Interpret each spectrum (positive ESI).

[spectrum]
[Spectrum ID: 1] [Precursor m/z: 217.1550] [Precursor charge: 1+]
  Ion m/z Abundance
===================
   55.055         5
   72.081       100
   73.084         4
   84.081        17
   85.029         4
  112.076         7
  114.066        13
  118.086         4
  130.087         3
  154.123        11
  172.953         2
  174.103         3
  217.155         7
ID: Likely formula C10H20N2O3 ([M+H]+, ion C10H21N2O3+). Observed at 26 s.
Chance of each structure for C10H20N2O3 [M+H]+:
- Valylvaline, CC(C)C(N)C(=O)NC(C(=O)O)C(C)C (18%)
- 2-(2-aminopentanoylamino)-3-methylbutanoic acid, CCCC(N)C(=O)NC(C(=O)O)C(C)C (4%)
- not listed (78%)
Assigned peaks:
- 217.155 C10H21N2O3+ precursor
- 154.123 C9H16NO+
- 112.076 C6H10NO+
- 85.029 C4H5O2+
- 84.081 C5H10N+
- 72.081 C4H10N+
- 55.055 C4H7+

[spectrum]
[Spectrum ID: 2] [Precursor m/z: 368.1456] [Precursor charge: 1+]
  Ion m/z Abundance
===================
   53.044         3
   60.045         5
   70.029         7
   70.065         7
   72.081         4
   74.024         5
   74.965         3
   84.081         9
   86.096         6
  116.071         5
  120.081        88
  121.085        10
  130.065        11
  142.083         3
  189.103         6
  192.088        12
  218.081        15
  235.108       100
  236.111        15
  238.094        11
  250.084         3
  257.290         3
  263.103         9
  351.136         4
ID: Likely formula C16H21N3O7 ([M+H]+, ion C16H22N3O7+). Class: Polypeptides. Observed at 49 s.
Chance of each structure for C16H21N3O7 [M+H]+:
- Asp-Phe-Ser, NC(CC(=O)O)C(=O)NC(Cc1ccccc1)C(=O)NC(CO)C(=O)O (43%)
- Phe-Asp-Ser, NC(Cc1ccccc1)C(=O)NC(CC(=O)O)C(=O)NC(CO)C(=O)O (5%)
- not listed (52%)
Assigned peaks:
- 263.103 C13H15N2O4+
- 235.108 C12H15N2O3+
- 218.081 C12H12NO3+
- 189.103 C11H13N2O+
- 130.065 C9H8N+
- 120.081 C8H10N+
- 116.071 C5H10NO2+
- 86.096 C5H12N+
- 84.081 C5H10N+
- 74.024 C2H4NO2+
- 70.065 C4H8N+
- 70.029 C3H4NO+
- 60.045 C2H6NO+

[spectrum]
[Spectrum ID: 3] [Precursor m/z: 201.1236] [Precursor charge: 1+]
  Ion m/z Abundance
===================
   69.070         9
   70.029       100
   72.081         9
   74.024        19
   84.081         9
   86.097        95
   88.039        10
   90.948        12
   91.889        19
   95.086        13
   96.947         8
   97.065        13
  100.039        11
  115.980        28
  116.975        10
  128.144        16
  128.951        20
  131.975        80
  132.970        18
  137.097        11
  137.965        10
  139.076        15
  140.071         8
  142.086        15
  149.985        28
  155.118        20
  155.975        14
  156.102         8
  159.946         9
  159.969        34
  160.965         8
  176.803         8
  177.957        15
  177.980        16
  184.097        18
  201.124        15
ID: The ion is C9H17N2O3+. Class: Carboxylic acids and derivatives. Possibly formed in the source. Observed at 44 s.
Assigned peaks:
- 201.124 C9H17N2O3+ precursor
- 184.097 C9H14NO3+
- 156.102 C8H14NO2+
- 155.118 C8H15N2O+
- 142.086 C7H12NO2+
- 140.071 C7H10NO2+
- 139.076 C8H11O2+
- 100.039 C4H6NO2+
- 97.065 C6H9O+
- 95.086 C7H11+
- 88.039 C3H6NO2+
- 86.097 C5H12N+
- 84.081 C5H10N+
- 74.024 C2H4NO2+
- 72.081 C4H10N+
- 70.029 C3H4NO+
- 69.070 C5H9+

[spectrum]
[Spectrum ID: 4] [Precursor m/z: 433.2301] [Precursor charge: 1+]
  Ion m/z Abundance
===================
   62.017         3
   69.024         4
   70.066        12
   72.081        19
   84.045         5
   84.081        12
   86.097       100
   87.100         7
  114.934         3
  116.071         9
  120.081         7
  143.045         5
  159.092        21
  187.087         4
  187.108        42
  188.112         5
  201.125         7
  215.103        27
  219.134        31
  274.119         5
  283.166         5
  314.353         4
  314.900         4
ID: Likely formula C18H32N4O8 ([M+H]+, ion C18H33N4O8+). Class: Polypeptides. Observed at 119 s.
Chance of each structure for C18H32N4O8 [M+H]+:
- CCC(C)C(NC(=O)C(NC(=O)C(N)CC(=O)O)C(C)C)C(=O)NC(CO)C(=O)O (in silico) (6%)
- CC(C)CC(NC(=O)C(NC(=O)C(N)CC(=O)O)C(C)C)C(=O)NC(CO)C(=O)O (in silico) (4%)
- not listed (90%)
Assigned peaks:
- 283.166 C14H23N2O4+
- 219.134 C9H19N2O4+
- 215.103 C9H15N2O4+
- 201.125 C9H17N2O3+
- 187.108 C8H15N2O3+
- 187.087 C11H11N2O+
- 159.092 C10H11N2+
- 143.045 C5H7N2O3+
- 120.081 C8H10N+
- 116.071 C5H10NO2+
- 86.097 C5H12N+
- 84.081 C5H10N+
- 84.045 C4H6NO+
- 72.081 C4H10N+
- 70.066 C4H8N+

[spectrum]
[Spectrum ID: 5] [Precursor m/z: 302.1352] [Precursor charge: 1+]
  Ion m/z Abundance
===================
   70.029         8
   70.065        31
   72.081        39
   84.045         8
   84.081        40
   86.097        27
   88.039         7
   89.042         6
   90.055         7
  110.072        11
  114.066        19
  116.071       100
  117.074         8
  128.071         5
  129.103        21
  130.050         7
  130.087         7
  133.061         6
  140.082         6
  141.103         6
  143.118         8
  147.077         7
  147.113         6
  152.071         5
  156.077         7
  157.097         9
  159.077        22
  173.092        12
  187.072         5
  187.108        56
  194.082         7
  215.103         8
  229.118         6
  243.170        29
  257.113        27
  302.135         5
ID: The ion is C12H20N3O6+. Observed at 22 s.
Assigned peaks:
- 302.135 C12H20N3O6+ precursor
- 257.113 C11H17N2O5+
- 229.118 C10H17N2O4+
- 215.103 C9H15N2O4+
- 194.082 C10H12NO3+
- 187.108 C8H15N2O3+
- 187.072 C7H11N2O4+
- 173.092 C7H13N2O3+
- 159.077 C6H11N2O3+
- 157.097 C7H13N2O2+
- 156.077 C6H10N3O2+
- 152.071 C8H10NO2+
- 147.113 C6H15N2O2+
- 147.077 C5H11N2O3+
- 143.118 C7H15N2O+
- 141.103 C7H13N2O+
- 140.082 C6H10N3O+
- 133.061 C4H9N2O3+
- 130.087 C6H12NO2+
- 130.050 C5H8NO3+
- 129.103 C6H13N2O+
- 128.071 C6H10NO2+
- 116.071 C5H10NO2+
- 114.066 C4H8N3O+
- 110.072 C5H8N3+
- 90.055 C3H8NO2+
- 88.039 C3H6NO2+
- 86.097 C5H12N+
- 84.081 C5H10N+
- 84.045 C4H6NO+
- 72.081 C4H10N+
- 70.065 C4H8N+
- 70.029 C3H4NO+

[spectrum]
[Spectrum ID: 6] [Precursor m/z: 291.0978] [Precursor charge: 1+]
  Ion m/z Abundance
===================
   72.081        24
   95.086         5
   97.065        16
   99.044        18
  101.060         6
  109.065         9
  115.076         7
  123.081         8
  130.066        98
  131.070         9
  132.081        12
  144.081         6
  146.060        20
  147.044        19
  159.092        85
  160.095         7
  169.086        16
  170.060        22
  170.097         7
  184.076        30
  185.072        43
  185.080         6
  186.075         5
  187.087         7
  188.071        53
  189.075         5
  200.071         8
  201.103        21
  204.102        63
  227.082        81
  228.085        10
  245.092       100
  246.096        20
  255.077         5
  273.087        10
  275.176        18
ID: Formula C14H14N2O5 ([M+H]+), rings plus double bonds: 9. No structure assigned. Observed at 167 s.
Assigned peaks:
- 273.087 C14H13N2O4+
- 255.077 C14H11N2O3+
- 245.092 C13H13N2O3+
- 227.082 C13H11N2O2+
- 204.102 C12H14NO2+
- 201.103 C12H13N2O+
- 200.071 C12H10NO2+
- 188.071 C11H10NO2+
- 187.087 C11H11N2O+
- 185.072 C11H9N2O+
- 184.076 C12H10NO+
- 170.097 C12H12N+
- 170.060 C11H8NO+
- 159.092 C10H11N2+
- 147.044 C9H7O2+
- 146.060 C9H8NO+
- 144.081 C10H10N+
- 132.081 C9H10N+
- 130.066 C9H8N+
- 123.081 C8H11O+
- 115.076 C6H11O2+
- 109.065 C7H9O+
- 101.060 C5H9O2+
- 99.044 C5H7O2+
- 97.065 C6H9O+
- 95.086 C7H11+
- 72.081 C4H10N+

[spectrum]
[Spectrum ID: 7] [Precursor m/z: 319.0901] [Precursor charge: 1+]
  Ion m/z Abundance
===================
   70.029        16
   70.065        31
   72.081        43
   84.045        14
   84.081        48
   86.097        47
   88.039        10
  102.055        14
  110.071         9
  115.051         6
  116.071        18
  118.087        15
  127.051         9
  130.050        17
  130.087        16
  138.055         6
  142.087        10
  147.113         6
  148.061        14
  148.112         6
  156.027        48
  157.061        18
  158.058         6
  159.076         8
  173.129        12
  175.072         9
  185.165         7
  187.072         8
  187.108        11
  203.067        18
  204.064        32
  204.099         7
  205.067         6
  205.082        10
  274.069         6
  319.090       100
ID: Likely formula C13H16N2O6 ([M+Na]+, ion C13H16N2NaO6+). Observed at 30 s.
Chance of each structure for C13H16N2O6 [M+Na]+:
- Aspartyltyrosine, NC(CC(=O)O)C(=O)NC(Cc1ccc(O)cc1)C(=O)O (7%)
- NC(CC(=O)NC(Cc1ccc(O)cc1)C(=O)O)C(=O)O (6%)
- not listed (87%)
Assigned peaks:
- 319.090 C13H16N2NaO6+ precursor
- 274.069 C12H13NNaO5+
- 205.082 C7H13N2O5+
- 204.064 C9H11NNaO3+
- 203.067 C7H11N2O5+
- 187.072 C7H11N2O4+
- 175.072 C6H11N2O4+
- 159.076 C6H11N2O3+
- 158.058 C8H9NNaO+
- 157.061 C6H9N2O3+
- 156.027 C4H7NNaO4+
- 148.112 C10H14N+
- 148.061 C5H10NO4+
- 142.087 C7H12NO2+
- 138.055 C7H8NO2+
- 130.087 C6H12NO2+
- 130.050 C5H8NO3+
- 127.051 C5H7N2O2+
- 118.087 C5H12NO2+
- 116.071 C5H10NO2+
- 115.051 C4H7N2O2+
- 102.055 C4H8NO2+
- 88.039 C3H6NO2+
- 86.097 C5H12N+
- 84.081 C5H10N+
- 84.045 C4H6NO+
- 72.081 C4H10N+
- 70.065 C4H8N+
- 70.029 C3H4NO+

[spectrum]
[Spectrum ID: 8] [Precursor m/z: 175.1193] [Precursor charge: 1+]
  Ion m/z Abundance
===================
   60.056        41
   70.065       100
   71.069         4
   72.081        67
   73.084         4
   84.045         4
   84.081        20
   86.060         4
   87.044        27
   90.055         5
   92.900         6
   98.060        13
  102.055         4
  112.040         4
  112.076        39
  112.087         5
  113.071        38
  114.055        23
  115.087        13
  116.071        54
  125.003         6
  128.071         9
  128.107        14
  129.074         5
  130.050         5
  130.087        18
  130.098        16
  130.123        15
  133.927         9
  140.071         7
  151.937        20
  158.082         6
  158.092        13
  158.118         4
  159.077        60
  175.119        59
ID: The ion is C6H15N4O2+. Observed at 18 s.
Assigned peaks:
- 175.119 C6H15N4O2+ precursor
- 158.092 C6H12N3O2+
- 130.098 C5H12N3O+
- 116.071 C5H10NO2+
- 115.087 C5H11N2O+
- 114.055 C5H8NO2+
- 113.071 C5H9N2O+
- 112.087 C5H10N3+
- 102.055 C4H8NO2+
- 98.060 C5H8NO+
- 90.055 C3H8NO2+
- 87.044 C4H7O2+
- 84.081 C5H10N+
- 84.045 C4H6NO+
- 72.081 C4H10N+
- 70.065 C4H8N+

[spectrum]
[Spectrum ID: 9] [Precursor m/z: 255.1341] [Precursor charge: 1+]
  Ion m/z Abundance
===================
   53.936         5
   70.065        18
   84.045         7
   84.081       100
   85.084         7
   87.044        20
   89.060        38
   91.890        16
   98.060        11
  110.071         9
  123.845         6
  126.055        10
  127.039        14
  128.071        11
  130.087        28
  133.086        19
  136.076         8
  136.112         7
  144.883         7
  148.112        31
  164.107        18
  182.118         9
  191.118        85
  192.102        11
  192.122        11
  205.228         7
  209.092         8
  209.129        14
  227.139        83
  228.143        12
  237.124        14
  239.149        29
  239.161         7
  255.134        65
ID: The ion is C12H19N2O4+. Class: Carboxylic acids and derivatives. Observed at 40 s.
Assigned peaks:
- 255.134 C12H19N2O4+ precursor
- 237.124 C12H17N2O3+
- 227.139 C11H19N2O3+
- 209.129 C11H17N2O2+
- 209.092 C10H13N2O3+
- 192.102 C11H14NO2+
- 191.118 C11H15N2O+
- 182.118 C10H16NO2+
- 164.107 C10H14NO+
- 148.112 C10H14N+
- 136.112 C9H14N+
- 136.076 C8H10NO+
- 133.086 C6H13O3+
- 130.087 C6H12NO2+
- 128.071 C6H10NO2+
- 127.039 C6H7O3+
- 126.055 C6H8NO2+
- 98.060 C5H8NO+
- 89.060 C4H9O2+
- 87.044 C4H7O2+
- 84.081 C5H10N+
- 84.045 C4H6NO+
- 70.065 C4H8N+

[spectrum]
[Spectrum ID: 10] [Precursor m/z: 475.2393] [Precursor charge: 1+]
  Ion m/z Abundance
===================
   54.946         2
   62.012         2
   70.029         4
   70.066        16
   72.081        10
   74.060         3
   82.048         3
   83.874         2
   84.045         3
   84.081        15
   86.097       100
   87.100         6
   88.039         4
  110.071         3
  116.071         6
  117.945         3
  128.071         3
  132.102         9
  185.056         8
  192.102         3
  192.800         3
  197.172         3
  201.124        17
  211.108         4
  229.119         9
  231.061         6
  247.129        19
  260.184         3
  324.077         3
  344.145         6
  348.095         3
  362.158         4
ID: Likely formula C20H34N4O9 ([M+H]+, ion C20H35N4O9+). Observed at 143 s.
Assigned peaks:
- 344.145 C14H22N3O7+
- 247.129 C10H19N2O5+
- 231.061 C8H11N2O6+
- 229.119 C10H17N2O4+
- 201.124 C9H17N2O3+
- 185.056 C7H9N2O4+
- 132.102 C6H14NO2+
- 116.071 C5H10NO2+
- 88.039 C3H6NO2+
- 86.097 C5H12N+
- 84.081 C5H10N+
- 72.081 C4H10N+
- 70.066 C4H8N+
- 70.029 C3H4NO+

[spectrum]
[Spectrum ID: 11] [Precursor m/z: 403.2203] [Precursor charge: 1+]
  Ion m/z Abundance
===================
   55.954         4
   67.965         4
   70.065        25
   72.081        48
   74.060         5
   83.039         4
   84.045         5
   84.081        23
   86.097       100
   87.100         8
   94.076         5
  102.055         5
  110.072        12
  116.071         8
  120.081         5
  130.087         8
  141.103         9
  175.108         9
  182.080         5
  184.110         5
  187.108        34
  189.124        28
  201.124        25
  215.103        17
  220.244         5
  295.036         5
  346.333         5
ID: Likely formula C17H30N4O7 ([M+H]+, ion C17H31N4O7+). Observed at 129 s.
Assigned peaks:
- 215.103 C9H15N2O4+
- 201.124 C9H17N2O3+
- 189.124 C8H17N2O3+
- 187.108 C8H15N2O3+
- 175.108 C7H15N2O3+
- 141.103 C7H13N2O+
- 130.087 C6H12NO2+
- 120.081 C8H10N+
- 116.071 C5H10NO2+
- 110.072 C5H8N3+
- 102.055 C4H8NO2+
- 86.097 C5H12N+
- 84.081 C5H10N+
- 84.045 C4H6NO+
- 74.060 C3H8NO+
- 72.081 C4H10N+
- 70.065 C4H8N+

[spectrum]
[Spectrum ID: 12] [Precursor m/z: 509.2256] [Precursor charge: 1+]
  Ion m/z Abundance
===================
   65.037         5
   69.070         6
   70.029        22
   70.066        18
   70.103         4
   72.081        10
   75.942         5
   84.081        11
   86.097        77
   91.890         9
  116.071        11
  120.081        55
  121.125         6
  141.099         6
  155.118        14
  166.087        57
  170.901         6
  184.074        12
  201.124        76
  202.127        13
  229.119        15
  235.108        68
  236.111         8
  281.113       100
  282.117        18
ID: Likely formula C23H32N4O9 ([M+H]+, ion C23H33N4O9+). Observed at 168 s.
Assigned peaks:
- 281.113 C13H17N2O5+
- 235.108 C12H15N2O3+
- 229.119 C10H17N2O4+
- 201.124 C9H17N2O3+
- 166.087 C9H12NO2+
- 155.118 C8H15N2O+
- 120.081 C8H10N+
- 116.071 C5H10NO2+
- 86.097 C5H12N+
- 84.081 C5H10N+
- 72.081 C4H10N+
- 70.066 C4H8N+
- 70.029 C3H4NO+
- 69.070 C5H9+

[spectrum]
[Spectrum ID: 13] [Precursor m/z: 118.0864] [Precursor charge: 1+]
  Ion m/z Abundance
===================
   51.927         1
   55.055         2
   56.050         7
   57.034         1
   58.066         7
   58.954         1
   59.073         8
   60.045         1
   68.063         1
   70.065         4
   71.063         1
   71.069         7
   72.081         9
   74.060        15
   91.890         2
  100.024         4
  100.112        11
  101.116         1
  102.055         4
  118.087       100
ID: The ion is C5H12NO2+. Observed at 13 s.
Assigned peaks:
- 118.087 C5H12NO2+ precursor
- 102.055 C4H8NO2+
- 74.060 C3H8NO+
- 72.081 C4H10N+
- 70.065 C4H8N+
- 60.045 C2H6NO+
- 58.066 C3H8N+
- 57.034 C3H5O+
- 56.050 C3H6N+
- 55.055 C4H7+

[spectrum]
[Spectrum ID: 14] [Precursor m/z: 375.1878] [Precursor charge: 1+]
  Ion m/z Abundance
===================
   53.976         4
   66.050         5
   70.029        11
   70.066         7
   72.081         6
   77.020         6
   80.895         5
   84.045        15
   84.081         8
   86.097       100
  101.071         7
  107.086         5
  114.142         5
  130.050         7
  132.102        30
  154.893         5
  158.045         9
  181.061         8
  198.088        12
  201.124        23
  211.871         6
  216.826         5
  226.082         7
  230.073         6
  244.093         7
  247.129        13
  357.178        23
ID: Likely formula C15H26N4O7 ([M+H]+, ion C15H27N4O7+). Observed at 81 s.
Assigned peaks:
- 357.178 C15H25N4O6+
- 247.129 C10H19N2O5+
- 244.093 C9H14N3O5+
- 226.082 C9H12N3O4+
- 201.124 C9H17N2O3+
- 198.088 C8H12N3O3+
- 181.061 C8H9N2O3+
- 158.045 C6H8NO4+
- 132.102 C6H14NO2+
- 130.050 C5H8NO3+
- 107.086 C8H11+
- 101.071 C4H9N2O+
- 86.097 C5H12N+
- 84.081 C5H10N+
- 84.045 C4H6NO+
- 72.081 C4H10N+
- 70.066 C4H8N+
- 70.029 C3H4NO+

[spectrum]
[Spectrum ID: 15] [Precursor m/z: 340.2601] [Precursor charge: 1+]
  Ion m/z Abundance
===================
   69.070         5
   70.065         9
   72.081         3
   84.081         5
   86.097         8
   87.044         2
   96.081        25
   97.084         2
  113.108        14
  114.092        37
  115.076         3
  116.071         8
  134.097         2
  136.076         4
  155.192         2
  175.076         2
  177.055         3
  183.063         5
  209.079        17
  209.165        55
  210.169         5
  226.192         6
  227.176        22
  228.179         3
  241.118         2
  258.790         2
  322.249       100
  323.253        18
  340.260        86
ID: Tentative composition C18H34N3O3+. Observed at 142 s.
Chance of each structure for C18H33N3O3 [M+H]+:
- O=C1CCCCCNC(=O)CCCCCNC(=O)CCCCCN1 (38%)
- not listed (62%)
Assigned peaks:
- 340.260 C18H34N3O3+ precursor
- 322.249 C18H32N3O2+
- 227.176 C12H23N2O2+
- 226.192 C12H24N3O+
- 209.165 C12H21N2O+
- 136.076 C8H10NO+
- 116.071 C5H10NO2+
- 114.092 C6H12NO+
- 113.108 C6H13N2+
- 96.081 C6H10N+
- 86.097 C5H12N+
- 84.081 C5H10N+
- 70.065 C4H8N+
- 69.070 C5H9+

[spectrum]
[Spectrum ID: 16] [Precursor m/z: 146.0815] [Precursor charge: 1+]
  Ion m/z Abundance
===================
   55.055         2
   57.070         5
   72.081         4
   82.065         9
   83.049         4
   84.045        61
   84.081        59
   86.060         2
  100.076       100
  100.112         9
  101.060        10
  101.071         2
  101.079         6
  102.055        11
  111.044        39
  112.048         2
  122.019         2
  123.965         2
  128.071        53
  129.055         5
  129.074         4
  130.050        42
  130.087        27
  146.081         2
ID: The ion is C6H12NO3+. Observed at 25 s.
Assigned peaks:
- 146.081 C6H12NO3+ precursor
- 130.050 C5H8NO3+
- 129.055 C6H9O3+
- 128.071 C6H10NO2+
- 111.044 C6H7O2+
- 102.055 C4H8NO2+
- 101.060 C5H9O2+
- 100.076 C5H10NO+
- 84.081 C5H10N+
- 84.045 C4H6NO+
- 82.065 C5H8N+
- 57.070 C4H9+

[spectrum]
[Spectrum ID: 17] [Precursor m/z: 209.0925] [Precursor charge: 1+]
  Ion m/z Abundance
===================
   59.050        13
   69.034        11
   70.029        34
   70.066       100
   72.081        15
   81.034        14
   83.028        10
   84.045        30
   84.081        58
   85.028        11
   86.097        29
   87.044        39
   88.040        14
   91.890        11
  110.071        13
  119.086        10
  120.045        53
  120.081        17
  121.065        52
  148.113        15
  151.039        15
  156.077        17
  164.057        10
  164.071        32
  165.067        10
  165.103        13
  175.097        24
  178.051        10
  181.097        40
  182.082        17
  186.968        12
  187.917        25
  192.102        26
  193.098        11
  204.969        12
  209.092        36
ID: The ion is C10H13N2O3+. Observed at 28 s.
Chance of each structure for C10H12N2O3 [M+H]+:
- Kynurenine, Nc1ccccc1C(=O)CC(N)C(=O)O (17%)
- not listed (83%)
Assigned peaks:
- 209.092 C10H13N2O3+ precursor
- 182.082 C9H12NO3+
- 181.097 C9H13N2O2+
- 178.051 C9H8NO3+
- 165.103 C9H13N2O+
- 165.067 C8H9N2O2+
- 164.071 C9H10NO2+
- 151.039 C8H7O3+
- 121.065 C8H9O+
- 120.081 C8H10N+
- 120.045 C7H6NO+
- 119.086 C9H11+
- 88.040 C3H6NO2+
- 87.044 C4H7O2+
- 85.028 C4H5O2+
- 84.081 C5H10N+
- 84.045 C4H6NO+
- 81.034 C5H5O+
- 72.081 C4H10N+
- 70.066 C4H8N+
- 70.029 C3H4NO+
- 69.034 C4H5O+
- 59.050 C3H7O+

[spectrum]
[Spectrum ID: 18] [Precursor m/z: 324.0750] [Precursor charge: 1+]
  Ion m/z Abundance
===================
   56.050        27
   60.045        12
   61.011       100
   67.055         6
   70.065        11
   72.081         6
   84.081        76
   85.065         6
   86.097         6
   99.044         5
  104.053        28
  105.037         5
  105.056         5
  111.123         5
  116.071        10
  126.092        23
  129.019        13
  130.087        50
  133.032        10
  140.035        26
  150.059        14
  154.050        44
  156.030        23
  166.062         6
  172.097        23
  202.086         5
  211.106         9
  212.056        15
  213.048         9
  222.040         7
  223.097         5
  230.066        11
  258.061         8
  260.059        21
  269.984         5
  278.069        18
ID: The ion is C11H18NO8S+. Observed at 53 s.
Assigned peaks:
- 278.069 C10H16NO6S+
- 260.059 C10H14NO5S+
- 258.061 C10H12NO7+
- 230.066 C9H12NO6+
- 222.040 C10H8NO5+
- 212.056 C9H10NO5+
- 172.097 C8H14NO3+
- 156.030 C6H6NO4+
- 154.050 C7H8NO3+
- 150.059 C5H12NO2S+
- 140.035 C6H6NO3+
- 133.032 C5H9O2S+
- 130.087 C6H12NO2+
- 129.019 C5H5O4+
- 126.092 C7H12NO+
- 116.071 C5H10NO2+
- 105.037 C4H9OS+
- 104.053 C4H10NS+
- 99.044 C5H7O2+
- 86.097 C5H12N+
- 85.065 C5H9O+
- 84.081 C5H10N+
- 72.081 C4H10N+
- 70.065 C4H8N+
- 67.055 C5H7+
- 61.011 C2H5S+
- 60.045 C2H6NO+
- 56.050 C3H6N+

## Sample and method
Species: Mus musculus
Mass spectrometer: Q Exactive
Preparation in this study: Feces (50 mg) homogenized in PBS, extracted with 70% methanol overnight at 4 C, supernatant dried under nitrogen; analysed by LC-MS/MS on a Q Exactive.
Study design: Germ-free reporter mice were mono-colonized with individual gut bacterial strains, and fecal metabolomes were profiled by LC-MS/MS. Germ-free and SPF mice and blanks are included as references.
Sample metadata: material: feces; treatment: mono-colonized with Bacteroides salanitronis
Project: Mono-Colonized GF Reporter Mice
